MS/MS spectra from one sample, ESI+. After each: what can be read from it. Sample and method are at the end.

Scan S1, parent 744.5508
95.090 [72]
104.112 [72]
111.086 [50]
125.007 [55]
125.139 [47]
126.031 [43] <C2H9NO3P+>
133.105 [60]
149.141 [50]
151.158 [76]
155.011 [47] <C3H8O5P+>
177.167 [53]
184.076 [999]
191.022 [50]
247.238 [123]
265.247 [110]
302.088 [60]
308.298 [108] <C20H38NO+>
309.310 [48]
339.292 [50] <C21H39O3+>
359.048 [47]
492.267 [47]
499.045 [50]
601.512 [97]
602.516 [74] <C38H68NO4+>
603.534 [668]
604.534 [241] <C38H70NO4+>
609.011 [44]
622.019 [46]
Assignment: The ion is C41H79NO8P+. (p = 0.99). Eluted at 385 s.

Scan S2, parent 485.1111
139.113 [31] <C9H15O+>
150.044 [33]
167.059 [49] <C9H8N2Na+>
182.958 [29]
205.099 [36]
223.062 [74] <C9H13F2O2S+>
225.046 [77]
226.048 [45]
227.045 [137]
228.047 [34]
243.136 [32]
281.041 [31]
283.046 [44]
286.023 [38]
289.004 [30]
299.060 [59]
300.056 [34]
301.060 [126]
302.049 [66]
303.069 [37]
357.061 [35]
485.112 [999] <precursor>
Assignment: The ion is C23H21F3N2NaO3S+. Another ion of the same compound would help confirm this. (p = 0.90). Eluted at 428 s.

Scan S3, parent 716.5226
121.105 [32]
123.121 [58]
125.003 [39]
135.118 [35]
149.133 [40]
163.151 [39]
184.075 [999] <C5H15NO4P+>
185.079 [43]
219.216 [34]
237.221 [41] <C16H29O+>
239.235 [69]
263.234 [40]
265.251 [70]
306.284 [37]
308.288 [62]
313.272 [34]
337.268 [59]
338.283 [31]
339.284 [36]
575.501 [580]
576.503 [226]
577.520 [356] <C37H69O4+>
578.522 [75]
Assignment: The ion is C39H75NO8P+. (p = 1.00). Eluted at 478 s.

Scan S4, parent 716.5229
109.104 [34]
111.123 [36]
121.100 [52]
135.120 [38]
137.136 [56]
147.119 [31]
149.136 [39]
157.104 [31]
184.076 [999]
185.079 [32]
237.220 [76]
239.236 [95]
263.243 [90]
265.252 [76] <C18H33O+>
306.278 [80]
313.268 [39]
337.275 [53] <C21H37O3+>
575.501 [761]
576.513 [246] <C33H71NO4P+>
577.519 [361] <C37H69O4+>
578.528 [53]
Assignment: The ion is C39H75NO8P+. Likely class: Glycerophospholipids. (p = 1.00). Eluted at 479 s.

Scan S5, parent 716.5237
95.091 [73]
109.108 [67]
123.120 [126]
135.120 [32]
184.075 [495] <C5H15NO4P+>
239.239 [122] <C16H31O+>
263.236 [138]
264.242 [38]
265.253 [59] <C18H33O+>
282.276 [37]
306.278 [63]
307.280 [35]
313.277 [68]
337.270 [53]
575.504 [999] <C37H67O4+>
576.509 [379]
577.514 [250]
578.518 [86]
Assignment: The ion is C39H75NO8P+. (p = 1.00). Eluted at 485 s.

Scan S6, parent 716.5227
95.091 [52]
109.107 [35]
121.105 [33]
135.120 [33]
147.124 [33]
149.135 [39]
184.075 [425] <C5H15NO4P+>
185.073 [36]
237.220 [41]
239.236 [107] <C16H31O+>
263.237 [83] <C18H31O+>
306.276 [90]
313.275 [77] <C19H37O3+>
337.273 [47] <C21H37O3+>
338.273 [35]
575.503 [999] <C37H67O4+>
576.509 [353]
577.513 [202]
Assignment: The ion is C39H75NO8P+. Likely class: Glycerophospholipids. (p = 1.00). Eluted at 487 s.

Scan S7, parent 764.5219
95.090 [30]
120.970 [235] <C2H2O4P+>
164.010 [606]
184.075 [999]
185.078 [51]
186.077 [32]
265.252 [88] <C16H34NaO+>
439.226 [35]
577.525 [56]
578.531 [31]
601.521 [138]
602.522 [70]
603.521 [49]
604.536 [46] <C38H70NO4+>
623.502 [150] <C39H68NaO4+>
624.501 [88]
625.513 [178]
626.517 [46]
721.480 [104] <C39H71NaO8P+ (loss of C2H5N)>
722.484 [32]
723.500 [50]
764.513 [88]
Assignment: The ion is C41H76NNaO8P+. (p = 0.98). Eluted at 492 s.

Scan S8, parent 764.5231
109.107 [49]
120.971 [295]
164.011 [676]
182.017 [32]
184.075 [999]
185.076 [90]
186.080 [37]
265.251 [33]
341.303 [34]
439.223 [36]
443.251 [35]
601.517 [153]
602.521 [73]
603.532 [110]
623.498 [183]
624.506 [77] <C40H66NO4+>
625.519 [97]
626.530 [46]
721.471 [91]
722.474 [42]
723.491 [58]
Assignment: The ion is C41H76NNaO8P+. (p = 0.98). Eluted at 495 s.

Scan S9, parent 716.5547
109.107 [86]
119.090 [41]
135.126 [32]
163.152 [47]
184.074 [999] <C5H15NO4P+>
185.077 [43]
206.190 [49]
234.222 [149] <C16H28N+>
235.224 [31]
239.239 [37]
263.245 [31]
306.278 [101]
307.276 [35]
337.276 [116] <C21H37O3+>
556.533 [34]
575.503 [318]
576.512 [98] <C33H71NO4P+>
576.535 [113] <C37H70NO3+>
577.520 [129] <C37H69O4+>
578.517 [32]
713.556 [30]
Assignment: ether phosphatidylcholine; PC O-32:2; C40H78NO7P; [M+H]+. Eluted at 522 s.

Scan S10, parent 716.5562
109.106 [54]
135.117 [35]
184.074 [999] <C5H15NO4P+>
185.079 [36]
206.199 [53]
209.059 [30]
227.128 [35]
234.222 [138] <C16H28N+>
235.226 [58]
239.236 [56]
240.244 [30]
247.243 [32]
249.221 [32]
263.236 [89]
265.255 [41] <C18H33O+>
282.281 [73] <C18H36NO+>
289.100 [32]
306.279 [70] <C20H36NO+>
337.287 [43] <C18H42O3P+>
364.365 [33]
390.373 [30]
575.510 [380] <C37H67O4+>
576.507 [156]
577.517 [145]
578.522 [51]
Assignment: ether phosphatidylcholine; PC O-32:2; C40H78NO7P; [M+H]+. Eluted at 525 s.

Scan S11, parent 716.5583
107.091 [32]
123.123 [42]
125.003 [63]
184.075 [999]
185.077 [58]
206.195 [40]
234.219 [105]
239.237 [93] <C16H31O+>
249.111 [34]
263.237 [56] <C18H31O+>
271.171 [38]
337.271 [37]
338.285 [33]
543.377 [32]
575.510 [224] <C37H67O4+>
576.517 [97] <C33H71NO4P+>
577.527 [111]
Assignment: Level 3: PC O-32:2 | C40H78NO7P | [M+H]+. Eluted at 527 s.

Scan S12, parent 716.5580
123.122 [55]
127.149 [66] <C9H19+>
143.090 [51]
148.098 [53] <C6H14NO3+>
153.167 [73]
155.013 [88]
169.203 [72]
179.111 [52]
184.048 [61]
184.075 [999] <C5H15NO4P+>
185.082 [115] <C9H13O4+>
206.187 [83]
234.222 [114] <C16H28N+>
235.231 [100]
247.130 [59]
282.280 [54] <C18H36NO+>
306.283 [147] <C20H36NO+>
321.277 [74]
337.272 [54]
338.285 [78]
355.066 [64]
359.288 [55]
450.302 [52] <C22H45NO6P+>
556.550 [57] <C38H70NO+>
575.512 [396]
576.523 [211]
577.532 [180] <C34H74O4P+>
578.539 [61]
Assignment: [M+H]+ of PC O-32:2, C40H78NO7P (rule-based lipid annotation). Eluted at 530 s.

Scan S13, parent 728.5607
95.089 [53]
98.988 [43]
109.111 [44]
111.087 [64]
119.091 [288]
121.105 [69]
125.010 [47]
184.074 [999] <C5H15NO4P+>
185.075 [48]
245.222 [50]
263.236 [45]
294.315 [48]
306.279 [73] <C20H36NO+>
307.287 [60]
308.281 [48]
327.291 [65] <C20H39O3+>
337.275 [838] <C21H37O3+>
338.275 [215]
339.286 [455]
340.300 [42] <C24H38N+>
388.258 [68]
390.275 [75]
392.291 [150]
587.541 [45] <C39H71O3+>
588.555 [54] <C35H75NO3P+>
589.560 [130] <C39H73O3+>
590.538 [54]
685.444 [106]
Assignment: The ion is C41H79NO7P+. (p = 0.94). Eluted at 560 s.

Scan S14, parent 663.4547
383.138 [77]
384.143 [45]
439.208 [240] <C26H32O4P+>
440.205 [86]
495.266 [999] <C30H40O4P+>
496.270 [273]
497.271 [81]
551.328 [409] <C34H48O4P+>
552.327 [156]
553.341 [46]
607.393 [160] <C38H56O4P+ (loss of C4H8)>
608.396 [87]
663.451 [38] <precursor>
Assignment: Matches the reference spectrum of Tris(2,4-di-tert-butylphenyl)phosphate. Formula C42H63O4P, ion [M+H]+, structure CC(C)(C)c1ccc(OP(=O)(Oc2ccc(C(C)(C)C)cc2C(C)(C)C)Oc2ccc(C(C)(C)C)cc2C(C)(C)C)c(C(C)(C)C)c1. Eluted at 615 s.

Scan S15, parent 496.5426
132.082 [48]
174.185 [54]
189.165 [50]
201.044 [47]
206.167 [49]
213.073 [48]
226.886 [64]
244.268 [60]
268.301 [81] <C18H38N+>
284.342 [60]
285.343 [53]
287.801 [58]
296.333 [51] <C20H42N+>
300.326 [999] <C19H42NO+>
301.329 [250]
494.571 [307]
Assignment: The ion is C33H70NO+. (p = 1.00). Eluted at 690 s.

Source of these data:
Mass spectrometer: impact
Run type: blank
Data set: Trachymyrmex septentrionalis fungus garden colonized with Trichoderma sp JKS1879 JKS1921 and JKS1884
Keywords: Fungus garden, Trichoderma
